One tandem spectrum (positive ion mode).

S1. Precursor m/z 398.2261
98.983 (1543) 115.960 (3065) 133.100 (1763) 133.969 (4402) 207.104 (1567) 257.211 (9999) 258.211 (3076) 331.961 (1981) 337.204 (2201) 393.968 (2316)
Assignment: [M+H]+ of LPE 12:0, C17H36NO7P (rule-based lipid annotation). It comes off at 3.7 min.
Assigned peaks: 133.100: C10H13+ | 257.211: C15H29O3+

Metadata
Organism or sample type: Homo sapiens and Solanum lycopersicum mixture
Acquired on: maXis
Preparation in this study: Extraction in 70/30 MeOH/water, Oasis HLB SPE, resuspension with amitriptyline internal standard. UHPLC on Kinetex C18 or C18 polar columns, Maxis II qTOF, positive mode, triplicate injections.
Run details: extract: 70/30 methanol/water, SPE Oasis HLB; serum percent: 25; material: mixture of human serum (NIST SRM 1950), human fecal extracts and tomato seedling extract
Study: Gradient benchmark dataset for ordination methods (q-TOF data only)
